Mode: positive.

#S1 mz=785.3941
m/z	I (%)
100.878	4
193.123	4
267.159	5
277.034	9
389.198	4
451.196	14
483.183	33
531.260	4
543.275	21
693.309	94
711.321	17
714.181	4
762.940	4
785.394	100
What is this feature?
Unassigned. Retention 6.8 min.

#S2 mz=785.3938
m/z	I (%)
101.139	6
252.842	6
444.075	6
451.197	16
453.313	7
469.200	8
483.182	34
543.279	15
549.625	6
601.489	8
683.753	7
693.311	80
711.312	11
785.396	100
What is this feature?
Not annotated. Retention 6.8 min.

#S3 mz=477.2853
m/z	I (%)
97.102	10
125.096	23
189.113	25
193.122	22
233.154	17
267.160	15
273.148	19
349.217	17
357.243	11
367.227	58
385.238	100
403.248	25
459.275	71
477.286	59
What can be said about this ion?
Ion formula C27H41O7+; adduct and structure open. Retention 6.8 min.
Peaks:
- 97.102 C7H13+
- 125.096 C8H13O+
- 189.113 C9H17O4+
- 193.122 C12H17O2+
- 233.154 C15H21O2+
- 267.160 C15H23O4+
- 273.148 C17H21O3+
- 349.217 C24H29O2+
- 357.243 C23H33O3+
- 367.227 C24H31O3+
- 385.238 C24H33O4+ (loss of C3H8O3)
- 403.248 C24H35O5+ (loss of C3H6O2)
- 459.275 C27H39O6+ (loss of H2O)
- 477.286 C27H41O7+ precursor

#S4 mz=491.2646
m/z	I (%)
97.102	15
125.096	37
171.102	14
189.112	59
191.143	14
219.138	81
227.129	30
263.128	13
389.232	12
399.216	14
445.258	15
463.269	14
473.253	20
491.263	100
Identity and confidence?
Best ion formula, uncertain: C27H39O8+. Retention 6.8 min.
Peaks:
- 97.102 C7H13+
- 125.096 C8H13O+
- 171.102 C9H15O3+
- 189.112 C9H17O4+
- 191.143 C13H19O+
- 219.138 C14H19O2+
- 227.129 C12H19O4+
- 263.128 C15H19O4+
- 389.232 C23H33O5+
- 399.216 C24H31O5+ (loss of C3H8O3)
- 445.258 C26H37O6+ (loss of CH2O2)
- 463.269 C26H39O7+ (loss of CO)
- 473.253 C27H37O7+ (loss of H2O)
- 491.263 C27H39O8+ precursor

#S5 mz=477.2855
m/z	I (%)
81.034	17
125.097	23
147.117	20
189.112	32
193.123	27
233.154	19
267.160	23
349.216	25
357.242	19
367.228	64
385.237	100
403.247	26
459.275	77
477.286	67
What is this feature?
Ion formula C27H41O7+; adduct and structure open. Retention 6.8 min.
Peaks:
- 81.034 C5H5O+
- 125.097 C8H13O+
- 147.117 C11H15+
- 189.112 C9H17O4+
- 193.123 C12H17O2+
- 233.154 C15H21O2+
- 267.160 C15H23O4+
- 349.216 C24H29O2+
- 357.242 C23H33O3+
- 367.228 C24H31O3+
- 385.237 C24H33O4+ (loss of C3H8O3)
- 403.247 C24H35O5+ (loss of C3H6O2)
- 459.275 C27H39O6+ (loss of H2O)
- 477.286 C27H41O7+ precursor

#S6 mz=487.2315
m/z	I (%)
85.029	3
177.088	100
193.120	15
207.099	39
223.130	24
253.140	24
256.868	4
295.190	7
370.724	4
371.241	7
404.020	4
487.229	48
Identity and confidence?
No confident match or formula. Retention 6.8 min.

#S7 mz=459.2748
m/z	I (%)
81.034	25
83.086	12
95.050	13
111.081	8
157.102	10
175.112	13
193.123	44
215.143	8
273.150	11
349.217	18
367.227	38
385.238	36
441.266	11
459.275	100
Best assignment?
Ion formula C27H39O6+; adduct and structure open. Retention 6.9 min.
Peaks:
- 81.034 C5H5O+
- 83.086 C6H11+
- 95.050 C6H7O+
- 111.081 C7H11O+
- 157.102 C12H13+
- 175.112 C12H15O+
- 193.123 C12H17O2+
- 215.143 C15H19O+
- 273.150 C17H21O3+
- 349.217 C24H29O2+
- 367.227 C24H31O3+ (loss of C3H8O3)
- 385.238 C24H33O4+ (loss of C3H6O2)
- 441.266 C27H37O5+ (loss of H2O)
- 459.275 C27H39O6+ precursor

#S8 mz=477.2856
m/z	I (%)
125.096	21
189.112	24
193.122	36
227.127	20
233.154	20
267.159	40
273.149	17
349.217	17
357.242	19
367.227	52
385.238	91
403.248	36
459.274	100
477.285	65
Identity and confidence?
Ion formula C27H41O7+; adduct and structure open. Retention 6.9 min.
Peaks:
- 125.096 C8H13O+
- 189.112 C9H17O4+
- 193.122 C12H17O2+
- 227.127 C12H19O4+
- 233.154 C15H21O2+
- 267.159 C15H23O4+
- 273.149 C17H21O3+
- 349.217 C24H29O2+
- 357.242 C23H33O3+
- 367.227 C24H31O3+
- 385.238 C24H33O4+ (loss of C3H8O3)
- 403.248 C24H35O5+ (loss of C3H6O2)
- 459.274 C27H39O6+ (loss of H2O)
- 477.285 C27H41O7+ precursor

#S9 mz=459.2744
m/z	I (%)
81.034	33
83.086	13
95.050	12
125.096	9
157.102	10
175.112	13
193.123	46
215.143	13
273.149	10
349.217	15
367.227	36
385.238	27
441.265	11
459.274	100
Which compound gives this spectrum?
Ion formula C27H39O6+; adduct and structure open. Retention 6.9 min.
Peaks:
- 81.034 C5H5O+
- 83.086 C6H11+
- 95.050 C6H7O+
- 125.096 C8H13O+
- 157.102 C12H13+
- 175.112 C12H15O+
- 193.123 C12H17O2+
- 215.143 C15H19O+
- 273.149 C17H21O3+
- 349.217 C24H29O2+
- 367.227 C24H31O3+ (loss of C3H8O3)
- 385.238 C24H33O4+ (loss of C3H6O2)
- 441.265 C27H37O5+ (loss of H2O)
- 459.274 C27H39O6+ precursor

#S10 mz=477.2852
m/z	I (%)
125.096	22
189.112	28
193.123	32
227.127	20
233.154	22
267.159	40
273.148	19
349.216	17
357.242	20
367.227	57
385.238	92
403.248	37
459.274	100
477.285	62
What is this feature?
Ion formula C27H41O7+; adduct and structure open. Retention 6.9 min.
Peaks:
- 125.096 C8H13O+
- 189.112 C9H17O4+
- 193.123 C12H17O2+
- 227.127 C12H19O4+
- 233.154 C15H21O2+
- 267.159 C15H23O4+
- 273.148 C17H21O3+
- 349.216 C24H29O2+
- 357.242 C23H33O3+
- 367.227 C24H31O3+
- 385.238 C24H33O4+ (loss of C3H8O3)
- 403.248 C24H35O5+ (loss of C3H6O2)
- 459.274 C27H39O6+ (loss of H2O)
- 477.285 C27H41O7+ precursor

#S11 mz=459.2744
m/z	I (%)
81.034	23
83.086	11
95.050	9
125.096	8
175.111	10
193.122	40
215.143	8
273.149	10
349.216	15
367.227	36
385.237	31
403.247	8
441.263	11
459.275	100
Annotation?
Ion formula C27H39O6+; adduct and structure open. Retention 6.9 min.
Peaks:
- 81.034 C5H5O+
- 83.086 C6H11+
- 95.050 C6H7O+
- 125.096 C8H13O+
- 175.111 C12H15O+
- 193.122 C12H17O2+
- 215.143 C15H19O+
- 273.149 C17H21O3+
- 349.216 C24H29O2+
- 367.227 C24H31O3+ (loss of C3H8O3)
- 385.237 C24H33O4+ (loss of C3H6O2)
- 403.247 C24H35O5+ (loss of C3H4O)
- 441.263 C27H37O5+ (loss of H2O)
- 459.275 C27H39O6+ precursor

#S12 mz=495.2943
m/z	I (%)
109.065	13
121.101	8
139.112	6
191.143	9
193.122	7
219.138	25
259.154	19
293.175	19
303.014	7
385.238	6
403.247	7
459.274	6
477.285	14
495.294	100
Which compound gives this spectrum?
Ion formula C27H43O8+; adduct and structure open. Retention 6.9 min.
Peaks:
- 109.065 C7H9O+
- 121.101 C9H13+
- 139.112 C9H15O+
- 191.143 C13H19O+
- 193.122 C12H17O2+
- 219.138 C14H19O2+
- 259.154 C13H23O5+
- 293.175 C17H25O4+
- 385.238 C24H33O4+
- 403.247 C24H35O5+ (loss of C3H8O3)
- 459.274 C27H39O6+ (loss of 2 H2O)
- 477.285 C27H41O7+ (loss of H2O)
- 495.294 C27H43O8+ precursor

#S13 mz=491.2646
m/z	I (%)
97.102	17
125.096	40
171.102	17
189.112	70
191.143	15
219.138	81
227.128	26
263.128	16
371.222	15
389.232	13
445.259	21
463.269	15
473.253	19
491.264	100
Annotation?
Best ion formula, uncertain: C27H39O8+. Retention 6.9 min.
Peaks:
- 97.102 C7H13+
- 125.096 C8H13O+
- 171.102 C9H15O3+
- 189.112 C9H17O4+
- 191.143 C13H19O+
- 219.138 C14H19O2+
- 227.128 C12H19O4+
- 263.128 C15H19O4+
- 371.222 C23H31O4+
- 389.232 C23H33O5+
- 445.259 C26H37O6+ (loss of CH2O2)
- 463.269 C26H39O7+ (loss of CO)
- 473.253 C27H37O7+ (loss of H2O)
- 491.264 C27H39O8+ precursor

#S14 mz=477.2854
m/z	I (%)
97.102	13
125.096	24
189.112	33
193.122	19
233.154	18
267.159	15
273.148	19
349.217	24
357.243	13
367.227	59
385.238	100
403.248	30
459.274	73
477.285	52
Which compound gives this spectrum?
Ion formula C27H41O7+; adduct and structure open. Retention 6.9 min.
Peaks:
- 97.102 C7H13+
- 125.096 C8H13O+
- 189.112 C9H17O4+
- 193.122 C12H17O2+
- 233.154 C15H21O2+
- 267.159 C15H23O4+
- 273.148 C17H21O3+
- 349.217 C24H29O2+
- 357.243 C23H33O3+
- 367.227 C24H31O3+
- 385.238 C24H33O4+ (loss of C3H8O3)
- 403.248 C24H35O5+ (loss of C3H6O2)
- 459.274 C27H39O6+ (loss of H2O)
- 477.285 C27H41O7+ precursor

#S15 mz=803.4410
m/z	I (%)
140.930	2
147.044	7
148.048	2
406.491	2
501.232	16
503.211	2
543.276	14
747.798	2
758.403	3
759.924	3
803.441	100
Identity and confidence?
No confident match or formula. Retention 6.9 min.

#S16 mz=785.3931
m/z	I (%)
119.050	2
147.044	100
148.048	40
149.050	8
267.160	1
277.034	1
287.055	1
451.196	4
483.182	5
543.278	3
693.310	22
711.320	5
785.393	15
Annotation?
No confident match or formula. Retention 6.9 min.

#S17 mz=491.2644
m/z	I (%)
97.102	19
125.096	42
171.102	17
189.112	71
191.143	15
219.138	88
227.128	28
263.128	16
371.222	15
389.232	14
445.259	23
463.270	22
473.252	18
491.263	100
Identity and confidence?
Best ion formula, uncertain: C27H39O8+. Retention 6.9 min.
Peaks:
- 97.102 C7H13+
- 125.096 C8H13O+
- 171.102 C9H15O3+
- 189.112 C9H17O4+
- 191.143 C13H19O+
- 219.138 C14H19O2+
- 227.128 C12H19O4+
- 263.128 C15H19O4+
- 371.222 C23H31O4+
- 389.232 C23H33O5+
- 445.259 C26H37O6+ (loss of CH2O2)
- 463.270 C26H39O7+ (loss of CO)
- 473.252 C27H37O7+ (loss of H2O)
- 491.263 C27H39O8+ precursor

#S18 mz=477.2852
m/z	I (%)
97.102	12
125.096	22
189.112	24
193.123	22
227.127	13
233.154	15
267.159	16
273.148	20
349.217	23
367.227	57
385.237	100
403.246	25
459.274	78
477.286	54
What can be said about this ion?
Ion formula C27H41O7+; adduct and structure open. Retention 6.9 min.
Peaks:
- 97.102 C7H13+
- 125.096 C8H13O+
- 189.112 C9H17O4+
- 193.123 C12H17O2+
- 227.127 C12H19O4+
- 233.154 C15H21O2+
- 267.159 C15H23O4+
- 273.148 C17H21O3+
- 349.217 C24H29O2+
- 367.227 C24H31O3+
- 385.237 C24H33O4+ (loss of C3H8O3)
- 459.274 C27H39O6+ (loss of H2O)
- 477.286 C27H41O7+ precursor

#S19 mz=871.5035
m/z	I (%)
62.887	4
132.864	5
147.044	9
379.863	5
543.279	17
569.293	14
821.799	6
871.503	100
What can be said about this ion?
No confident match or formula. Retention 6.9 min.

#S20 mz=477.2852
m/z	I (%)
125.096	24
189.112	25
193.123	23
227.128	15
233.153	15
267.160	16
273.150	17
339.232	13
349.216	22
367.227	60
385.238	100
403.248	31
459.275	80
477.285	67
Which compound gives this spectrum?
Ion formula C27H41O7+; adduct and structure open. Retention 6.9 min.
Peaks:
- 125.096 C8H13O+
- 189.112 C9H17O4+
- 193.123 C12H17O2+
- 227.128 C12H19O4+
- 233.153 C15H21O2+
- 267.160 C15H23O4+
- 273.150 C17H21O3+
- 339.232 C23H31O2+
- 349.216 C24H29O2+
- 367.227 C24H31O3+
- 385.238 C24H33O4+ (loss of C3H8O3)
- 403.248 C24H35O5+ (loss of C3H6O2)
- 459.275 C27H39O6+ (loss of H2O)
- 477.285 C27H41O7+ precursor

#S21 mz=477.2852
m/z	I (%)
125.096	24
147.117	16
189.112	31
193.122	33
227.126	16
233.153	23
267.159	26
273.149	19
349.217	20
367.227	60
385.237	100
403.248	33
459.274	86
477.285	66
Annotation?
Ion formula C27H41O7+; adduct and structure open. Retention 7.0 min.
Peaks:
- 125.096 C8H13O+
- 147.117 C11H15+
- 189.112 C9H17O4+
- 193.122 C12H17O2+
- 233.153 C15H21O2+
- 267.159 C15H23O4+
- 273.149 C17H21O3+
- 349.217 C24H29O2+
- 367.227 C24H31O3+
- 385.237 C24H33O4+ (loss of C3H8O3)
- 403.248 C24H35O5+ (loss of C3H6O2)
- 459.274 C27H39O6+ (loss of H2O)
- 477.285 C27H41O7+ precursor

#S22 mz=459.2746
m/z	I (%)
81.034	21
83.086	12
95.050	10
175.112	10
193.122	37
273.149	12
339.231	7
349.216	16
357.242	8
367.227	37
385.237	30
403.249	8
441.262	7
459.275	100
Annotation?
Ion formula C27H39O6+; adduct and structure open. Retention 7.0 min.
Peaks:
- 81.034 C5H5O+
- 83.086 C6H11+
- 95.050 C6H7O+
- 175.112 C12H15O+
- 193.122 C12H17O2+
- 273.149 C17H21O3+
- 339.231 C23H31O2+
- 349.216 C24H29O2+
- 357.242 C23H33O3+
- 367.227 C24H31O3+ (loss of C3H8O3)
- 385.237 C24H33O4+ (loss of C3H6O2)
- 403.249 C24H35O5+ (loss of C3H4O)
- 441.262 C27H37O5+ (loss of H2O)
- 459.275 C27H39O6+ precursor

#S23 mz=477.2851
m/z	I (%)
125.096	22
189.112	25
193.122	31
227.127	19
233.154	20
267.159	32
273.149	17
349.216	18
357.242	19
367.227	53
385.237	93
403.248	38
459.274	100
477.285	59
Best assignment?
Ion formula C27H41O7+; adduct and structure open. Retention 7.0 min.
Peaks:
- 125.096 C8H13O+
- 189.112 C9H17O4+
- 193.122 C12H17O2+
- 233.154 C15H21O2+
- 267.159 C15H23O4+
- 273.149 C17H21O3+
- 349.216 C24H29O2+
- 357.242 C23H33O3+
- 367.227 C24H31O3+
- 385.237 C24H33O4+ (loss of C3H8O3)
- 403.248 C24H35O5+ (loss of C3H6O2)
- 459.274 C27H39O6+ (loss of H2O)
- 477.285 C27H41O7+ precursor

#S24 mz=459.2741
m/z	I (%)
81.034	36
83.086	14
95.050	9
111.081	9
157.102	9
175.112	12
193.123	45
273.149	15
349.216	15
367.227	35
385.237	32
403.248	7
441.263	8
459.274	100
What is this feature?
Ion formula C27H39O6+; adduct and structure open. Retention 7.0 min.
Peaks:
- 81.034 C5H5O+
- 83.086 C6H11+
- 95.050 C6H7O+
- 111.081 C7H11O+
- 157.102 C12H13+
- 175.112 C12H15O+
- 193.123 C12H17O2+
- 273.149 C17H21O3+
- 349.216 C24H29O2+
- 367.227 C24H31O3+ (loss of C3H8O3)
- 385.237 C24H33O4+ (loss of C3H6O2)
- 403.248 C24H35O5+ (loss of C3H4O)
- 441.263 C27H37O5+ (loss of H2O)
- 459.274 C27H39O6+ precursor

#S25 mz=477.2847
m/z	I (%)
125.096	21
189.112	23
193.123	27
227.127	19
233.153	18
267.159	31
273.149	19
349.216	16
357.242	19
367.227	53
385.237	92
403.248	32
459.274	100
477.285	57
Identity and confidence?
Ion formula C27H41O7+; adduct and structure open. Retention 7.0 min.
Peaks:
- 125.096 C8H13O+
- 189.112 C9H17O4+
- 193.123 C12H17O2+
- 233.153 C15H21O2+
- 267.159 C15H23O4+
- 273.149 C17H21O3+
- 349.216 C24H29O2+
- 357.242 C23H33O3+
- 367.227 C24H31O3+
- 385.237 C24H33O4+ (loss of C3H8O3)
- 403.248 C24H35O5+ (loss of C3H6O2)
- 459.274 C27H39O6+ (loss of H2O)
- 477.285 C27H41O7+ precursor

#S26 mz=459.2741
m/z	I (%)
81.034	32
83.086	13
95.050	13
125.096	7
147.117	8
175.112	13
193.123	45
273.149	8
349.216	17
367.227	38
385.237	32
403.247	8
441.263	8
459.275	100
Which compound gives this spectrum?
Ion formula C27H39O6+; adduct and structure open. Retention 7.0 min.
Peaks:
- 81.034 C5H5O+
- 83.086 C6H11+
- 95.050 C6H7O+
- 125.096 C8H13O+
- 147.117 C11H15+
- 175.112 C12H15O+
- 193.123 C12H17O2+
- 273.149 C17H21O3+
- 349.216 C24H29O2+
- 367.227 C24H31O3+ (loss of C3H8O3)
- 385.237 C24H33O4+ (loss of C3H6O2)
- 403.247 C24H35O5+ (loss of C3H4O)
- 441.263 C27H37O5+ (loss of H2O)
- 459.275 C27H39O6+ precursor

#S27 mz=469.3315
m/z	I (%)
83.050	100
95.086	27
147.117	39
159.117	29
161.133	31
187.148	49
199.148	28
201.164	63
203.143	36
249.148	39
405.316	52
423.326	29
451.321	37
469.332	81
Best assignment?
Ion formula C30H45O4+; adduct and structure open. Retention 7.0 min.
Peaks:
- 83.050 C5H7O+
- 95.086 C7H11+
- 147.117 C11H15+
- 159.117 C12H15+
- 161.133 C12H17+
- 187.148 C14H19+
- 199.148 C15H19+
- 201.164 C15H21+
- 203.143 C14H19O+
- 249.148 C15H21O3+
- 405.316 C29H41O+ (loss of CH2O2 + H2O)
- 423.326 C29H43O2+ (loss of CH2O2)
- 451.321 C30H43O3+ (loss of H2O)
- 469.332 C30H45O4+ precursor

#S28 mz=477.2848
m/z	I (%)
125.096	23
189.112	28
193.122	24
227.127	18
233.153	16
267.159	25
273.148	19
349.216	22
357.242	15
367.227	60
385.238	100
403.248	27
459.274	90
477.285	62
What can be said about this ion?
Ion formula C27H41O7+; adduct and structure open. Retention 7.0 min.
Peaks:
- 125.096 C8H13O+
- 189.112 C9H17O4+
- 193.122 C12H17O2+
- 227.127 C12H19O4+
- 233.153 C15H21O2+
- 267.159 C15H23O4+
- 273.148 C17H21O3+
- 349.216 C24H29O2+
- 357.242 C23H33O3+
- 367.227 C24H31O3+
- 385.238 C24H33O4+ (loss of C3H8O3)
- 403.248 C24H35O5+ (loss of C3H6O2)
- 459.274 C27H39O6+ (loss of H2O)
- 477.285 C27H41O7+ precursor

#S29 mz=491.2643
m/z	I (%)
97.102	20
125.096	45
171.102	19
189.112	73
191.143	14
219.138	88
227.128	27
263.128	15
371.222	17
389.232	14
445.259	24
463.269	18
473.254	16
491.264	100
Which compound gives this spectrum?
Best ion formula, uncertain: C27H39O8+. Retention 7.0 min.
Peaks:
- 97.102 C7H13+
- 125.096 C8H13O+
- 171.102 C9H15O3+
- 189.112 C9H17O4+
- 191.143 C13H19O+
- 219.138 C14H19O2+
- 227.128 C12H19O4+
- 263.128 C15H19O4+
- 371.222 C23H31O4+
- 389.232 C23H33O5+
- 445.259 C26H37O6+ (loss of CH2O2)
- 463.269 C26H39O7+ (loss of CO)
- 473.254 C27H37O7+ (loss of H2O)
- 491.264 C27H39O8+ precursor

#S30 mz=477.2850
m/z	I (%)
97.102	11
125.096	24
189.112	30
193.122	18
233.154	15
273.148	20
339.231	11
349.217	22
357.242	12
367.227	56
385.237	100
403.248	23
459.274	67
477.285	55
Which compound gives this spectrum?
Ion formula C27H41O7+; adduct and structure open. Retention 7.1 min.
Peaks:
- 97.102 C7H13+
- 125.096 C8H13O+
- 189.112 C9H17O4+
- 193.122 C12H17O2+
- 233.154 C15H21O2+
- 273.148 C17H21O3+
- 349.217 C24H29O2+
- 357.242 C23H33O3+
- 367.227 C24H31O3+
- 385.237 C24H33O4+ (loss of C3H8O3)
- 403.248 C24H35O5+ (loss of C3H6O2)
- 459.274 C27H39O6+ (loss of H2O)
- 477.285 C27H41O7+ precursor

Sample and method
Organism or sample type: Quercus velutina
MS platform: Orbitrap Fusion
Material: leaf
Setting: botanical garden, adult live plants
Dataset: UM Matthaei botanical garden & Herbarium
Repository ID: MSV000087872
